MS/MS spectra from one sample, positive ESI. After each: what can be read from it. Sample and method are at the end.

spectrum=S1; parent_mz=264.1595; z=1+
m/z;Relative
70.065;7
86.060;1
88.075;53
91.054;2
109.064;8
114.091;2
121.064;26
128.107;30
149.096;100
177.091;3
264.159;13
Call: Composition C15H22NO3+; not identified further. Retention time: 8.0 min. CE 35.
Assigned peaks: 70.065 C4H8N+; 88.075 C4H10NO+; 109.064 C7H9O+; 121.064 C8H9O+; 128.107 C7H14NO+; 149.096 C10H13O+; 264.159 precursor

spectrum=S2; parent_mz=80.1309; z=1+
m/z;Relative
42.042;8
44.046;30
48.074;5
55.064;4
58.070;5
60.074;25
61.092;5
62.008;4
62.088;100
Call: Unassigned. Retention time: 8.1 min. CE 35.

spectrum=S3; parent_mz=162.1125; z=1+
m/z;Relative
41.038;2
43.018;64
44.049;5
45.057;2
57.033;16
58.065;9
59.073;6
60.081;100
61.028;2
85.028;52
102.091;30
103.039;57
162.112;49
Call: Composition C7H16NO3+; not identified further. Retention time: 8.1 min. CE 35.
Assigned peaks: 43.018 C2H3O+; 44.049 C2H6N+; 57.033 C3H5O+; 58.065 C3H8N+; 60.081 C3H10N+; 85.028 C4H5O2+ (C3H11NO lost); 102.091 C5H12NO+ (C2H4O2 lost); 103.039 C4H7O3+ (C3H9N lost); 162.112 precursor

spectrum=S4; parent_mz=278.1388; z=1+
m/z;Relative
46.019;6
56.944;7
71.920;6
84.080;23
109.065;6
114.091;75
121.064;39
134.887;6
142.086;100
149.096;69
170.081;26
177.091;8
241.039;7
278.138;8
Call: Likely formula C15H19NO4 ([M+H]+, ion C15H20NO4+). Retention time: 8.1 min. CE 35.
Assigned peaks: 84.080 C5H10N+; 109.065 C7H9O+; 114.091 C6H12NO+; 121.064 C8H9O+; 142.086 C7H12NO2+; 149.096 C10H13O+; 170.081 C8H12NO3+; 177.091 C11H13O2+; 278.138 precursor

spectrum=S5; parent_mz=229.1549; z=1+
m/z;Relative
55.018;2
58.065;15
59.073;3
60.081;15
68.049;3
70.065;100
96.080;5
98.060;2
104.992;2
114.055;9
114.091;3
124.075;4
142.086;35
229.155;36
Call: Composition C11H21N2O3+; not identified further. Class: Carboxylic acids and derivatives. Retention time: 8.1 min. CE 35.
Assigned peaks: 58.065 C3H8N+; 60.081 C3H10N+; 70.065 C4H8N+; 96.080 C6H10N+; 114.055 C5H8NO2+; 124.075 C7H10NO+; 142.086 C7H12NO2+ (C4H9NO lost); 229.155 precursor
Structure candidates for C11H20N2O3 [M]+, most likely first: Tmap, CC(C(=O)N1CCCC1C(=O)[O-])[N+](C)(C)C, p=0.30; other, p=0.70

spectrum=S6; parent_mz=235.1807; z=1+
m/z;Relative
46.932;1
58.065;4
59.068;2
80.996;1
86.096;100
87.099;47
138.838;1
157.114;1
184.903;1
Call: Likely formula C14H22N2O ([M+H]+, ion C14H23N2O+). Retention time: 8.1 min. CE 35.
Assigned peaks: 86.096 C5H12N+

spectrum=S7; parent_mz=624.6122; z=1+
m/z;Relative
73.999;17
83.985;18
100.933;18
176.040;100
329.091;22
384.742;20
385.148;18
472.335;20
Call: Not annotated. Retention time: 8.0 min. CE 35.

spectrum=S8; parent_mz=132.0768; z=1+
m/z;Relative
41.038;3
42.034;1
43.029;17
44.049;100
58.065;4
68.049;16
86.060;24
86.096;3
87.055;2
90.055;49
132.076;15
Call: C4H9N3O2, seen as [M+H]+. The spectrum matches Creatine, CN(CC(=O)O)C(=N)N (MSI level 2). Retention time: 8.1 min. CE 35.
Assigned peaks: 42.034 C2H4N+ (C2H6N2O2 lost); 44.049 C2H6N+ (C2H4N2O2 lost); 87.055 C3H7N2O+ (CH3NO lost); 90.055 C3H8NO2+ (CH2N2 lost); 132.076 precursor

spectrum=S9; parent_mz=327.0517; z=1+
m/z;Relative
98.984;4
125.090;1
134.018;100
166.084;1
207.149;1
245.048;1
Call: Unknown. Retention time: 8.0 min. CE 35.

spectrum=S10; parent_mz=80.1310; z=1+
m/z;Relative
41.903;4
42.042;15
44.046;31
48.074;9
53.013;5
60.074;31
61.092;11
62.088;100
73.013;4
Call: Not annotated. Retention time: 8.0 min. CE 35.

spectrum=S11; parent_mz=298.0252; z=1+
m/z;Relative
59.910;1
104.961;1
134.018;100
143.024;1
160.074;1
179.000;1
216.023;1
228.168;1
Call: No confident match or formula. Retention time: 7.9 min. CE 35.

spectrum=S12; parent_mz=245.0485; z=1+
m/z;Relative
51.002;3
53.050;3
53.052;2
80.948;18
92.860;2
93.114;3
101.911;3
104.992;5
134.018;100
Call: Unknown. Retention time: 8.0 min. CE 35.

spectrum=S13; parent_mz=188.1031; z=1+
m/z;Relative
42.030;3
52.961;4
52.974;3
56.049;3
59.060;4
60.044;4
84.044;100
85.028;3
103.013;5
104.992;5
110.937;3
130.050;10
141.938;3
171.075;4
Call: Likely formula C7H13N3O3 ([M+H]+, ion C7H14N3O3+). Retention time: 8.1 min. CE 35.
Assigned peaks: 59.060 C2H7N2+; 84.044 C4H6NO+; 103.013 C2H3N2O3+ (C5H11N lost); 130.050 C5H8NO3+ (C2H6N2 lost); 171.075 C7H11N2O3+ (NH3 lost)
Structure candidates for C7H13N3O3 [M+H]+, most likely first: CC(=N)NC(=O)CCC(N)C(=O)O (in silico), p=0.16; 5-amino-2-(1-aminoethylideneamino)-5-oxopentanoic acid, CC(N)=NC(CCC(N)=O)C(=O)O, p=0.06; N-acetyl-2-aminopentanediamide, CC(=O)NC(=O)C(N)CCC(N)=O, p=0.05; CC(=O)NC(CCC(=N)N)C(=O)O (in silico), p=0.04; other, p=0.69

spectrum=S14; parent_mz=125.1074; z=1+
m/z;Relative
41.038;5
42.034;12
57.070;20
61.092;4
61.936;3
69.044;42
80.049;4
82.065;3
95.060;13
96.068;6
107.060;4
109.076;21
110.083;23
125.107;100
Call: Composition C7H13N2+; not identified further. Retention time: 7.9 min. CE 35.
Assigned peaks: 41.038 C3H5+ (C4H8N2 lost); 42.034 C2H4N+ (C5H9N lost); 57.070 C4H9+ (C3H4N2 lost); 69.044 C3H5N2+ (C4H8 lost); 80.049 C5H6N+ (C2H7N lost); 82.065 C5H8N+ (C2H5N lost); 95.060 C5H7N2+ (C2H6 lost); 109.076 C6H9N2+ (CH4 lost); 125.107 precursor

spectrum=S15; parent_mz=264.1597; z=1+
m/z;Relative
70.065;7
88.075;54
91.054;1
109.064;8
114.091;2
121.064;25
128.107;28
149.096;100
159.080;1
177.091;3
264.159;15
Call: Composition C15H22NO3+; not identified further. Retention time: 8.1 min. CE 35.
Assigned peaks: 70.065 C4H8N+; 88.075 C4H10NO+; 109.064 C7H9O+; 121.064 C8H9O+; 128.107 C7H14NO+; 149.096 C10H13O+; 264.159 precursor

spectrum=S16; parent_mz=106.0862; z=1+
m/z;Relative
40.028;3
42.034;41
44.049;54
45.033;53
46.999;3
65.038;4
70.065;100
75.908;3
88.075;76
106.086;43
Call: [M+H]+ of Diethanolamine (C4H11NO2); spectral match. OCCNCCO. Retention time: 8.1 min. CE 35.
Assigned peaks: 42.034 C2H4N+ (C2H8O2 lost); 44.049 C2H6N+ (C2H6O2 lost); 45.033 C2H5O+ (C2H7NO lost); 70.065 C4H8N+ (2 H2O lost); 88.075 C4H10NO+ (H2O lost); 106.086 precursor

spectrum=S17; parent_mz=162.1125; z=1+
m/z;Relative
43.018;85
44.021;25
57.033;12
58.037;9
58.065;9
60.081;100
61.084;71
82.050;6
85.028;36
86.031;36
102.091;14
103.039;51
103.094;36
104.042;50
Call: Composition C7H16NO3+; not identified further. Retention time: 8.0 min. CE 35.
Assigned peaks: 43.018 C2H3O+; 57.033 C3H5O+; 58.065 C3H8N+; 60.081 C3H10N+; 85.028 C4H5O2+ (C3H11NO lost); 102.091 C5H12NO+ (C2H4O2 lost); 103.039 C4H7O3+ (C3H9N lost)

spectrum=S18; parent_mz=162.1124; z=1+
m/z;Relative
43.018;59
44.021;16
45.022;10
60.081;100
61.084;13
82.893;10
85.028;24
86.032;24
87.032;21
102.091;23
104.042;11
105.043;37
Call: Composition C7H16NO3+; not identified further. Retention time: 7.9 min. CE 35.
Assigned peaks: 43.018 C2H3O+; 60.081 C3H10N+; 85.028 C4H5O2+ (C3H11NO lost); 102.091 C5H12NO+ (C2H4O2 lost)

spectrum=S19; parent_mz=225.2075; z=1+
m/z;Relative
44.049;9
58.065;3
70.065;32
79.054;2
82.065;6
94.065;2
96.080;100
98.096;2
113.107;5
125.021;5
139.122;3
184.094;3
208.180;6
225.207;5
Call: Likely formula C12H24N4 ([M+H]+, ion C12H25N4+). Retention time: 8.0 min. CE 35.
Assigned peaks: 44.049 C2H6N+; 70.065 C4H8N+; 82.065 C5H8N+; 96.080 C6H10N+; 113.107 C6H13N2+; 208.180 C12H22N3+ (NH3 lost); 225.207 precursor
Structure candidates for C12H24N4 [M+H]+, most likely first: CC1CC2NC(C)NC3NC(C)CC(N1)C23, p=0.16; 5,12-dimethyl-1,4,8,11-tetrazacyclotetradeca-4,11-diene, CC1=NCCNCCC(C)=NCCNCC1, p=0.08; CC1CC2NC(C)CC3NC(C)CC(N1)N32, p=0.07; other, p=0.69

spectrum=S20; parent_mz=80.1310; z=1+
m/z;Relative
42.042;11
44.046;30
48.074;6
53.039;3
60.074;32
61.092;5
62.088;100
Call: No annotation. Retention time: 7.9 min. CE 35.

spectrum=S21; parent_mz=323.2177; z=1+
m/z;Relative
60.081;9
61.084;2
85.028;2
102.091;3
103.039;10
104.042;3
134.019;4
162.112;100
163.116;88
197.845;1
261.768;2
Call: Composition C14H31N2O6+; not identified further. Retention time: 8.0 min. CE 35.
Assigned peaks: 60.081 C3H10N+; 103.039 C4H7O3+; 162.112 C7H16NO3+

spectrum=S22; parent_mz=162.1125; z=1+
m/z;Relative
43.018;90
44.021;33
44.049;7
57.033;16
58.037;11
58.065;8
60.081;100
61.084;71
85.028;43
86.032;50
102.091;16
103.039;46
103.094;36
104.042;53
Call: Composition C7H16NO3+; not identified further. Retention time: 7.9 min. CE 35.
Assigned peaks: 43.018 C2H3O+; 44.049 C2H6N+; 57.033 C3H5O+; 58.065 C3H8N+; 60.081 C3H10N+; 85.028 C4H5O2+ (C3H11NO lost); 102.091 C5H12NO+ (C2H4O2 lost); 103.039 C4H7O3+ (C3H9N lost)

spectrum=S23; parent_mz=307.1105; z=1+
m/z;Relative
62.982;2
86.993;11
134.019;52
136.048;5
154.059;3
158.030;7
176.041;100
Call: Unknown. Retention time: 8.0 min. CE 35.

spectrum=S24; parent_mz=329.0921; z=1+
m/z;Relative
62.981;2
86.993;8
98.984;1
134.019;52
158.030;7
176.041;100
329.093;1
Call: Unknown. Retention time: 8.0 min. CE 35.

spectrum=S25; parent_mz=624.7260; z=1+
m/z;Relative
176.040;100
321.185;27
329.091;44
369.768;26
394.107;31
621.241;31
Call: No confident match or formula. Retention time: 8.0 min. CE 35.

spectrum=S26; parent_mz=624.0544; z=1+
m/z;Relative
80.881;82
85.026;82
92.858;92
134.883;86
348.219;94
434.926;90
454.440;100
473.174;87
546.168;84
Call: No annotation. Retention time: 8.0 min. CE 35.

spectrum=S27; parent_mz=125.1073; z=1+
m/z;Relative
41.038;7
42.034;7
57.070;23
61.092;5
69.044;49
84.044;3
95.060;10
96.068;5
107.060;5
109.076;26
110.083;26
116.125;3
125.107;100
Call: Composition C7H13N2+; not identified further. Retention time: 8.0 min. CE 35.
Assigned peaks: 41.038 C3H5+ (C4H8N2 lost); 42.034 C2H4N+ (C5H9N lost); 57.070 C4H9+ (C3H4N2 lost); 69.044 C3H5N2+ (C4H8 lost); 95.060 C5H7N2+ (C2H6 lost); 109.076 C6H9N2+ (CH4 lost); 125.107 precursor

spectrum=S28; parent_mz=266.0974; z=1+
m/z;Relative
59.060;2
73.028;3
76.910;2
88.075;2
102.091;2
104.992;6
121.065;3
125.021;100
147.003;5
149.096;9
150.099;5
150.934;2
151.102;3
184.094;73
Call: Unassigned. Retention time: 7.9 min. CE 35.

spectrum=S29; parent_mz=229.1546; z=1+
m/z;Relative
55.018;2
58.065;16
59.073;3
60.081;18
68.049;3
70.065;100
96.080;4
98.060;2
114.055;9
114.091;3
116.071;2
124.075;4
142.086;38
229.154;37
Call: Composition C11H21N2O3+; not identified further. Class: Carboxylic acids and derivatives. Retention time: 8.0 min. CE 35.
Assigned peaks: 58.065 C3H8N+; 60.081 C3H10N+; 70.065 C4H8N+; 114.055 C5H8NO2+; 142.086 C7H12NO2+ (C4H9NO lost); 229.154 precursor
Structure candidates for C11H20N2O3 [M]+, most likely first: Tmap, CC(C(=O)N1CCCC1C(=O)[O-])[N+](C)(C)C, p=0.30; other, p=0.70

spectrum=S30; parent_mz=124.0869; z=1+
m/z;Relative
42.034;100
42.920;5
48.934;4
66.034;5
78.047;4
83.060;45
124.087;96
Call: Composition C6H10N3+; not identified further. Retention time: 8.1 min. CE 35.
Assigned peaks: 42.034 C2H4N+ (C4H6N2 lost); 66.034 C4H4N+ (C2H6N2 lost); 83.060 C4H7N2+ (C2H3N lost); 124.087 precursor

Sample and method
Sample origin: Homo sapiens
Acquired on: Thermo Orbitrap Fusion Lumos Tribrid
Study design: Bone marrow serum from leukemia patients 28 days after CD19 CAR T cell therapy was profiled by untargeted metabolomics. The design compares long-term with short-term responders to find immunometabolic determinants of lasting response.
Method: HILIC positive
Treatment: CD19 CAR T cell therapy
Time: day 28 after CAR T infusion
Clinical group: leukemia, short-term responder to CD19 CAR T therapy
Material: bone marrow serum
Dataset: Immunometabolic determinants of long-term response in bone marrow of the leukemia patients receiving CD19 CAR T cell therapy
